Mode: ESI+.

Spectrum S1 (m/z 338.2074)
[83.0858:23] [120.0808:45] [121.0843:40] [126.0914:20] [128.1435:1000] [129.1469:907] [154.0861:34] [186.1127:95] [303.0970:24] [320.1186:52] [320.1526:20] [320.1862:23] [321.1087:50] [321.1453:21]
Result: Unassigned. It comes off at 0.7 min.

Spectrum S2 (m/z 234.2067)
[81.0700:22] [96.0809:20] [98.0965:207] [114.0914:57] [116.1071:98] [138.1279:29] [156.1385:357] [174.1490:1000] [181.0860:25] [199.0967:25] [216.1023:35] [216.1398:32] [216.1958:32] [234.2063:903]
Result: The ion is C12H28NO3+. Likely class: Organooxygen compounds. Confidence 1.00. It comes off at 0.7 min.
Assigned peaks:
234.2063: C12H28NO3+ (precursor)
174.1490: C9H20NO2+ (C3H8O lost)
156.1385: C9H18NO+ (C3H10O2 lost)
116.1071: C6H14NO+ (C6H14O2 lost)
114.0914: C6H12NO+ (C6H16O2 lost)
98.0965: C6H12N+ (C6H16O3 lost)

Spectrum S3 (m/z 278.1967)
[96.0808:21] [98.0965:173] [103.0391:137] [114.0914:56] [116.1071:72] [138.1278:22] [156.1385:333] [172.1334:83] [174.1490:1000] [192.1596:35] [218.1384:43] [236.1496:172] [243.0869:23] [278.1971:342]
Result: C13H28NO5+; most likely C13H27NO5 as [M+H]+. No structure assigned. Confidence 0.90. It comes off at 0.7 min.
Assigned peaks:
278.1971: C13H28NO5+ (precursor)
236.1496: C10H22NO5+ (C3H6 lost)
218.1384: C10H20NO4+ (C3H8O lost)
174.1490: C9H20NO2+ (C4H8O3 lost)
172.1334: C9H18NO2+ (C4H10O3 lost)
156.1385: C9H18NO+ (C4H10O4 lost)
116.1071: C6H14NO+ (C7H14O4 lost)
114.0914: C6H12NO+ (C7H16O4 lost)
103.0391: C4H7O3+ (C9H21NO2 lost)
98.0965: C6H12N+ (C7H16O5 lost)

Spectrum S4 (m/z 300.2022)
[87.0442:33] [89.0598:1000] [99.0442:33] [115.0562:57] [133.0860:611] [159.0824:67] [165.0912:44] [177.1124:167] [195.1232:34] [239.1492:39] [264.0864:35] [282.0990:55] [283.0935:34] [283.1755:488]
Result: Hexaethylene glycol, OCCOCCOCCOCCOCCOCCO; C12H26O7, [M+NH4]+. No standard was run. Confidence 0.92. It comes off at 0.7 min.
Chance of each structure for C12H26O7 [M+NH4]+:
Hexaethylene glycol, OCCOCCOCCOCCOCCOCCO, p=0.92
other, p=0.08
Assigned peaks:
283.1755: C12H27O7+ (NH3 lost)
165.0912: C10H13O2+ (C2H17NO5 lost)
89.0598: C4H9O2+ (*CCOCCO)

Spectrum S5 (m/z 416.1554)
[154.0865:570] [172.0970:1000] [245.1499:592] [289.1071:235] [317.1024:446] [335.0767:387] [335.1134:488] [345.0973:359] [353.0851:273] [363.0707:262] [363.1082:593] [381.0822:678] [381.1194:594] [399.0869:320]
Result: The ion is C18H26NO10+. Confidence 1.00. It comes off at 0.7 min.
Assigned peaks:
381.1194: C18H21O9+ (H2O + NH3 lost)
363.1082: C18H19O8+ (2 H2O + NH3 lost)
345.0973: C18H17O7+ (H9NO3 lost)
335.1134: C17H19O7+ (CH7NO3 lost)
335.0767: C16H15O8+ (C2H11NO2 lost)
317.1024: C17H17O6+ (CH9NO4 lost)
289.1071: C16H17O5+ (C2H9NO5 lost)
172.0970: C8H14NO3+
154.0865: C8H12NO2+

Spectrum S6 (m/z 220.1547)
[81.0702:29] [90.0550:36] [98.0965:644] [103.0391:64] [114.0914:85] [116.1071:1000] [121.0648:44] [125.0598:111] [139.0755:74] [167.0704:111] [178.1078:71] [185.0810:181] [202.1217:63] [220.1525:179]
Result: The ion is C10H22NO4+. Confidence 1.00. It comes off at 0.7 min.
Assigned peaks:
220.1525: C10H22NO4+ (precursor)
178.1078: C7H16NO4+ (C3H6 lost)
139.0755: C8H11O2+ (C2H11NO2 lost)
125.0598: C7H9O2+ (C3H13NO2 lost)
121.0648: C8H9O+ (C2H13NO3 lost)
116.1071: C6H14NO+ (C4H8O3 lost)
114.0914: C6H12NO+ (C4H10O3 lost)
103.0391: C4H7O3+ (C6H15NO lost)
98.0965: C6H12N+ (C4H10O4 lost)

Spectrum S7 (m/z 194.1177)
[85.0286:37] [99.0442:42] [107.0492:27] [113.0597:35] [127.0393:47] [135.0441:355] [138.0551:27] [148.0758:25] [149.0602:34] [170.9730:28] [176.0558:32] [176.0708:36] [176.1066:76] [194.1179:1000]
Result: The ion is C11H16NO2+. Confidence 1.00. It comes off at 0.8 min.
Assigned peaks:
194.1179: C11H16NO2+ (precursor)
176.1066: C11H14NO+ (H2O lost)
149.0602: C9H9O2+ (C2H7N lost)
148.0758: C9H10NO+ (C2H6O lost)
138.0551: C7H8NO2+ (C4H8 lost)
135.0441: C8H7O2+ (C3H9N lost)
113.0597: C6H9O2+ (C5H7N lost)
107.0492: C7H7O+ (C4H9NO lost)
99.0442: C5H7O2+ (C6H9N lost)
85.0286: C4H5O2+ (C7H11N lost)

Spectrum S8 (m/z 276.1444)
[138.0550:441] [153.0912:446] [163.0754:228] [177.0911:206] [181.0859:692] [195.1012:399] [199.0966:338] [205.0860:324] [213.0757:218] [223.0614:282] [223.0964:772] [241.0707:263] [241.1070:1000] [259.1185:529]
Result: The ion is C12H22NO6+. Confidence 1.00. It comes off at 0.8 min.
Assigned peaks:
259.1185: C12H19O6+ (NH3 lost)
241.1070: C12H17O5+ (H2O + NH3 lost)
223.0964: C12H15O4+ (2 H2O + NH3 lost)
213.0757: C10H13O5+ (C2H9NO lost)
205.0860: C12H13O3+ (H9NO3 lost)
199.0966: C10H15O4+ (C2H7NO2 lost)
195.1012: C11H15O3+ (CH7NO3 lost)
181.0859: C10H13O3+ (C2H9NO3 lost)
177.0911: C11H13O2+ (CH9NO4 lost)
163.0754: C10H11O2+ (C2H11NO4 lost)
153.0912: C9H13O2+ (C3H9NO4 lost)

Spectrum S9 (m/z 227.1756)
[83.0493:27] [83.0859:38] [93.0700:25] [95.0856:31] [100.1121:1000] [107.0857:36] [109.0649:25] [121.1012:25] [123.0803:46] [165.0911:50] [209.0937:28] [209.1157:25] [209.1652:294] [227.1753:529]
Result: The ion is C12H23N2O2+. Confidence 1.00. It comes off at 0.8 min.
Assigned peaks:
227.1753: C12H23N2O2+ (precursor)
209.1652: C12H21N2O+ (H2O lost)
100.1121: C6H14N+ (C6H9NO2 lost)

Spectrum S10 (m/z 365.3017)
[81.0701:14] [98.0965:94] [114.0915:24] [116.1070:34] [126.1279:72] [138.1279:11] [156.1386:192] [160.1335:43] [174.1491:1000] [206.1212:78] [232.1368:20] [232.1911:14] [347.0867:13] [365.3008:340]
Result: C18H41N2O5+; most likely C18H40N2O5 as [M+H]+. No structure assigned. Confidence 0.98. It comes off at 0.9 min.
Chance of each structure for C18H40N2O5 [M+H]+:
CC(O)CN(CC(C)O)CC(C)OC(C)CN(CC(C)O)CC(C)O, p=0.42
CC(O)CN(CC(C)O)C(C)COCC(C)N(CC(C)O)CC(C)O (in silico), p=0.08
other, p=0.50
Assigned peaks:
365.3008: C18H41N2O5+ (precursor)
174.1491: C9H20NO2+ (C9H21NO3 lost)
160.1335: C8H18NO2+
156.1386: C9H18NO+
126.1279: C8H16N+
98.0965: C6H12N+

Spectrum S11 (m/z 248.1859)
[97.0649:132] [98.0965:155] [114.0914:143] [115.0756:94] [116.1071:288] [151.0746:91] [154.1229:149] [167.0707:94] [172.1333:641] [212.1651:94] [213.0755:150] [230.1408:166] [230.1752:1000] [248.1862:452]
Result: C12H26NO4+; most likely C12H25NO4 as [M+H]+. No structure assigned. Confidence 0.96. It comes off at 1.0 min.
Chance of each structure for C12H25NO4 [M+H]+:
6-[bis(2-hydroxypropyl)amino]hexanoic acid, CC(O)CN(CCCCCC(=O)O)CC(C)O, p=0.14
other, p=0.86
Assigned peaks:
248.1862: C12H26NO4+ (precursor)
230.1752: C12H24NO3+ (H2O lost)
212.1651: C12H22NO2+ (2 H2O lost)
172.1333: C9H18NO2+ (C3H8O2 lost)
154.1229: C9H16NO+ (C3H10O3 lost)
116.1071: C6H14NO+ (C6H12O3 lost)
115.0756: C6H11O2+ (C6H15NO2 lost)
114.0914: C6H12NO+ (C6H14O3 lost)
98.0965: C6H12N+ (C6H14O4 lost)
97.0649: C6H9O+ (C6H17NO3 lost)

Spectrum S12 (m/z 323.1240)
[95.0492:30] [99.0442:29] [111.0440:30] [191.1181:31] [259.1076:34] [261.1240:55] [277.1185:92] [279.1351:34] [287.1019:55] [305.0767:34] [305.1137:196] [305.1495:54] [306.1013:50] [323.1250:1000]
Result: The ion is C15H19N2O6+. Confidence 0.99. It comes off at 1.0 min.
Assigned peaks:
323.1250: C15H19N2O6+ (precursor)
305.1137: C15H17N2O5+ (H2O lost)
279.1351: C14H19N2O4+ (CO2 lost)
277.1185: C14H17N2O4+ (CH2O2 lost)
261.1240: C14H17N2O3+ (CH2O3 lost)
259.1076: C14H15N2O3+ (CH2O2 + H2O lost)
191.1181: C11H15N2O+ (C4H4O5 lost)
111.0440: C6H7O2+
99.0442: C5H7O2+
95.0492: C6H7O+

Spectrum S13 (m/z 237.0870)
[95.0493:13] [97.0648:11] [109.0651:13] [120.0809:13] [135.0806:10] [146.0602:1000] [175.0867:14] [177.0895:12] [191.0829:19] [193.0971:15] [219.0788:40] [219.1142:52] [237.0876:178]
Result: The ion is C11H13N2O4+. Confidence 0.99. It comes off at 1.0 min.
Assigned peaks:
237.0876: C11H13N2O4+ (precursor)
146.0602: C9H8NO+ (C2H5NO3 lost)

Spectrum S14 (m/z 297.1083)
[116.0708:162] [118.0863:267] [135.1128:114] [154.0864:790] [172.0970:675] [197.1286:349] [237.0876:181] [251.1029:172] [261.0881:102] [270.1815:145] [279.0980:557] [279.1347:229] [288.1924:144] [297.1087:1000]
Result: The ion is C13H17N2O6+. Confidence 1.00. It comes off at 1.0 min.
Assigned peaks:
297.1087: C13H17N2O6+ (precursor)
279.0980: C13H15N2O5+ (H2O lost)
261.0881: C13H13N2O4+ (2 H2O lost)
251.1029: C12H15N2O4+ (CH2O2 lost)
237.0876: C11H13N2O4+ (C2H4O2 lost)
197.1286: C10H17N2O2+ (C3O4 lost)
172.0970: C8H14NO3+ (C5H3NO3 lost)
154.0864: C8H12NO2+ (C5H5NO4 lost)
118.0863: C5H12NO2+ (C8H5NO4 lost)
116.0708: C5H10NO2+ (C8H7NO4 lost)

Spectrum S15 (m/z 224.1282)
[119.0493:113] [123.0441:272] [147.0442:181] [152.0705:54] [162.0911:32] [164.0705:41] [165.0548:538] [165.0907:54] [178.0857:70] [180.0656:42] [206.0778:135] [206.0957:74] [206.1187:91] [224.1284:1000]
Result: The ion is C12H18NO3+. Confidence 0.99. It comes off at 1.0 min.
Assigned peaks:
224.1284: C12H18NO3+ (precursor)
206.1187: C12H16NO2+ (H2O lost)
180.0656: C9H10NO3+ (C3H8 lost)
178.0857: C10H12NO2+ (C2H6O lost)
165.0907: C10H13O2+ (C2H5NO lost)
165.0548: C9H9O3+ (C3H9N lost)
164.0705: C9H10NO2+ (C3H8O lost)
162.0911: C10H12NO+ (C2H6O2 lost)
152.0705: C8H10NO2+ (C4H8O lost)
147.0442: C9H7O2+ (C3H11NO lost)
123.0441: C7H7O2+ (C5H11NO lost)
119.0493: C8H7O+ (C4H11NO2 lost)

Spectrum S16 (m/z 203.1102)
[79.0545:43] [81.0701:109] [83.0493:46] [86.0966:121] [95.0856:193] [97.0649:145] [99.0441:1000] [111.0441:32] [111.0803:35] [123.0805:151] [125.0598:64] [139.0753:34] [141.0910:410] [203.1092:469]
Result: Level 4: C10H19O2S+. It comes off at 1.1 min.
Assigned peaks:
203.1092: C10H19O2S+ (precursor)
141.0910: C8H13O2+ (C2H6S lost)
125.0598: C7H9O2+ (C3H10S lost)
99.0441: C5H7O2+ (C5H12S lost)
97.0649: C6H9O+ (C4H10OS lost)
95.0856: C7H11+ (C3H8O2S lost)
83.0493: C5H7O+ (C5H12OS lost)
81.0701: C6H9+ (C4H10O2S lost)
79.0545: C6H7+ (C4H12O2S lost)

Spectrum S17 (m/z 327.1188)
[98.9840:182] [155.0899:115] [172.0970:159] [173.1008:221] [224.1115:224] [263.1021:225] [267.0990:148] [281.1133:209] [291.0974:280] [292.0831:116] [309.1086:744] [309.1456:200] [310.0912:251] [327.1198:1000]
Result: The ion is C14H19N2O7+. Confidence 0.92. It comes off at 1.1 min.
Assigned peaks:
327.1198: C14H19N2O7+ (precursor)
309.1086: C14H17N2O6+ (H2O lost)
291.0974: C14H15N2O5+ (2 H2O lost)
281.1133: C13H17N2O5+ (CH2O2 lost)
263.1021: C13H15N2O4+ (CH2O2 + H2O lost)
172.0970: C8H14NO3+ (C6H5NO4 lost)

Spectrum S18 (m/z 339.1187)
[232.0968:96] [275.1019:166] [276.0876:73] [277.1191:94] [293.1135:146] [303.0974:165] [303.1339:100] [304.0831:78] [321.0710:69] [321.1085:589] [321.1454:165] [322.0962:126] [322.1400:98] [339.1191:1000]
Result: C15H19N2O7+; most likely C15H18N2O7 as [M+H]+. No structure assigned. Confidence 0.87. It comes off at 1.1 min.
Assigned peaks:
339.1191: C15H19N2O7+ (precursor)
321.1085: C15H17N2O6+ (H2O lost)
303.0974: C15H15N2O5+ (2 H2O lost)
293.1135: C14H17N2O5+ (CH2O2 lost)
277.1191: C14H17N2O4+ (CH2O3 lost)
276.0876: C14H14NO5+ (CH5NO2 lost)
275.1019: C14H15N2O4+ (CH2O2 + H2O lost)
232.0968: C13H14NO3+ (C2H5NO4 lost)

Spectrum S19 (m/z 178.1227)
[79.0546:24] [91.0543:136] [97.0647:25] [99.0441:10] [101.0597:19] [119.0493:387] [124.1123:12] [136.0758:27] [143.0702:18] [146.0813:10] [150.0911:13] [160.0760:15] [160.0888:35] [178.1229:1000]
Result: The ion is C11H16NO+. Confidence 0.99. It comes off at 1.1 min.
Assigned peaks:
178.1229: C11H16NO+ (precursor)
136.0758: C8H10NO+ (C3H6 lost)
119.0493: C8H7O+ (C3H9N lost)
97.0647: C6H9O+ (C5H7N lost)
91.0543: C7H7+ (C4H9NO lost)
79.0546: C6H7+ (C5H9NO lost)

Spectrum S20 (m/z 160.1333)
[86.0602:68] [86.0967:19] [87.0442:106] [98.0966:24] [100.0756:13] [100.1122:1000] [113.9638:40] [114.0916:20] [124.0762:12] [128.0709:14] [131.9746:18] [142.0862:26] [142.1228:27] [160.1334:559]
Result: The ion is C8H18NO2+. Confidence 1.00. It comes off at 1.1 min.
Assigned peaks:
160.1334: C8H18NO2+ (precursor)
100.1122: C6H14N+ (C2H4O2 lost)
87.0442: C4H7O2+ (C4H11N lost)
86.0602: C4H8NO+ (C4H10O lost)

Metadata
Source given for the study: environmental samples
Instrument: Q Exactive
Study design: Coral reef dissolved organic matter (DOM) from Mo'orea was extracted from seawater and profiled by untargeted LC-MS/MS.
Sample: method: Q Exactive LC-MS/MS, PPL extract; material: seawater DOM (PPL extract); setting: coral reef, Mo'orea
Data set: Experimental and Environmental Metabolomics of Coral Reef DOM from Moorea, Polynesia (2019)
